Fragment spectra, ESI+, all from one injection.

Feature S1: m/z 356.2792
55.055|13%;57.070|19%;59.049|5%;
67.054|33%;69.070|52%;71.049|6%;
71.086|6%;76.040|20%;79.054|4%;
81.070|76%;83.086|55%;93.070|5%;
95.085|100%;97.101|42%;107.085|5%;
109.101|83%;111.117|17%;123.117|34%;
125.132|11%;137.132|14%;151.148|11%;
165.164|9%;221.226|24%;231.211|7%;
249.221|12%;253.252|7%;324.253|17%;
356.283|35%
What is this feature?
Composition C20H38NO4+; not identified further. Confidence 0.99. Elutes at 7.4 min.
Fragment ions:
55.055: C4H7+
57.070: C4H9+
59.049: C3H7O+
67.054: C5H7+
69.070: C5H9+
71.049: C4H7O+
71.086: C5H11+
76.040: C2H6NO2+
81.070: C6H9+
83.086: C6H11+
93.070: C7H9+
95.085: C7H11+
97.101: C7H13+
107.085: C8H11+
109.101: C8H13+
111.117: C8H15+
123.117: C9H15+
125.132: C9H17+
137.132: C10H17+
151.148: C11H19+
165.164: C12H21+
221.226: C16H29+
231.211: C17H27+
249.221: C17H29O+
253.252: C17H33O+
324.253: C19H34NO3+ (CH4O lost)
356.283: C20H38NO4+ precursor

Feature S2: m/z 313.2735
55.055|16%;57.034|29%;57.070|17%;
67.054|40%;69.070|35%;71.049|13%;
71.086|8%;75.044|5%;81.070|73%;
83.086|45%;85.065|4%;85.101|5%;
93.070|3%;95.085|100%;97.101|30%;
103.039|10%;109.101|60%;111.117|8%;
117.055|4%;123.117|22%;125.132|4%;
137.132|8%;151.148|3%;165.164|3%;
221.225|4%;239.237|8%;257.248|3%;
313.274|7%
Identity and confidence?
Likely formula C19H36O3 ([M+H]+, ion C19H37O3+). Likely class: Fatty Acyls. Confidence 0.79. Elutes at 7.4 min.
Fragment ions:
55.055: C4H7+
57.034: C3H5O+
57.070: C4H9+
67.054: C5H7+
69.070: C5H9+
71.049: C4H7O+
71.086: C5H11+
75.044: C3H7O2+
81.070: C6H9+
83.086: C6H11+
85.065: C5H9O+
85.101: C6H13+
95.085: C7H11+
97.101: C7H13+
103.039: C4H7O3+
109.101: C8H13+
111.117: C8H15+
123.117: C9H15+
125.132: C9H17+
137.132: C10H17+
221.225: C16H29+ (C3H8O3 lost)
239.237: C16H31O+ (C3H6O2 lost)
313.274: C19H37O3+ precursor

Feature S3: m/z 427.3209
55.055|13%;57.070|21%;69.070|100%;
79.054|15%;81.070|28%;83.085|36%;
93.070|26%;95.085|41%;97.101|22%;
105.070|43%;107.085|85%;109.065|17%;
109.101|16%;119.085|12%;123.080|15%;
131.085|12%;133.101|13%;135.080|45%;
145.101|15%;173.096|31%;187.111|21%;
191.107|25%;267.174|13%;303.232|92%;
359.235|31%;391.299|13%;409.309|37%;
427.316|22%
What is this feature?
Level 3: related to the [M+H]+ ion of Ergosterol peroxide, CC(C)C(C)C=CC(C)C1CCC2C1(C)CCC1C23C=CC2(CC(O)CCC12C)OO3, with -H2 (-2.0157 Da). So [M+H]+ of C28H42O3. Treat the relationship as a lead only. Elutes at 7.3 min.
Fragment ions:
55.055: C4H7+
57.070: C4H9+
69.070: C5H9+
79.054: C6H7+
81.070: C6H9+
83.085: C6H11+
93.070: C7H9+
95.085: C7H11+
97.101: C7H13+
105.070: C8H9+
107.085: C8H11+
109.101: C8H13+
119.085: C9H11+
131.085: C10H11+
133.101: C10H13+
135.080: C9H11O+
145.101: C11H13+
173.096: C12H13O+
187.111: C13H15O+
191.107: C12H15O2+
267.174: C19H23O+
391.299: C28H39O+ (2 H2O lost)
409.309: C28H41O2+ (H2O lost)
427.316: C28H43O3+ precursor

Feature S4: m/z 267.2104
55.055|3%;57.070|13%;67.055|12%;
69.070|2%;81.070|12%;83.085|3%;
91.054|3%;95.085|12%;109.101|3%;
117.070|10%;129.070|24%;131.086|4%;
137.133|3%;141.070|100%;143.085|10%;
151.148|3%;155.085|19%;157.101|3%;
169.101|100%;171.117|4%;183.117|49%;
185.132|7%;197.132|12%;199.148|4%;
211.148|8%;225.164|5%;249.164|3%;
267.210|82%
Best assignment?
Composition C20H27+; not identified further. Confidence 0.98. Elutes at 7.3 min.
Fragment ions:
57.070: C4H9+
67.055: C5H7+
81.070: C6H9+
95.085: C7H11+
117.070: C9H9+
129.070: C10H9+
141.070: C11H9+
143.085: C11H11+
155.085: C12H11+
169.101: C13H13+ (C7H14 lost)
171.117: C13H15+ (C7H12 lost)
183.117: C14H15+ (C6H12 lost)
185.132: C14H17+ (C6H10 lost)
197.132: C15H17+ (C5H10 lost)
211.148: C16H19+ (C4H8 lost)
225.164: C17H21+ (C3H6 lost)
267.210: C20H27+ precursor

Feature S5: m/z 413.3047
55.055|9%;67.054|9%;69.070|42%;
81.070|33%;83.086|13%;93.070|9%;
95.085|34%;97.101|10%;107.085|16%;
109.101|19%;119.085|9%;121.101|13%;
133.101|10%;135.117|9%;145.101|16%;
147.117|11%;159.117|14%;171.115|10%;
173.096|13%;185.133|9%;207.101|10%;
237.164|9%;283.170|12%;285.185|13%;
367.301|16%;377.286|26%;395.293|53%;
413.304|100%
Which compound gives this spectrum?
Composition C27H41O3+; not identified further. Likely class: Steroids and steroid derivatives. Confidence 1.00. Elutes at 7.4 min.
Fragment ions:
55.055: C4H7+
67.054: C5H7+
69.070: C5H9+
81.070: C6H9+
83.086: C6H11+
93.070: C7H9+
95.085: C7H11+
97.101: C7H13+
107.085: C8H11+
109.101: C8H13+
119.085: C9H11+
121.101: C9H13+
133.101: C10H13+
135.117: C10H15+
145.101: C11H13+
147.117: C11H15+
159.117: C12H15+
173.096: C12H13O+
185.133: C14H17+
207.101: C12H15O3+
237.164: C18H21+
283.170: C19H23O2+
285.185: C19H25O2+
395.293: C27H39O2+ (H2O lost)
413.304: C27H41O3+ precursor

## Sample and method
Source given for the study: environmental samples
Instrument: Q Exactive
Run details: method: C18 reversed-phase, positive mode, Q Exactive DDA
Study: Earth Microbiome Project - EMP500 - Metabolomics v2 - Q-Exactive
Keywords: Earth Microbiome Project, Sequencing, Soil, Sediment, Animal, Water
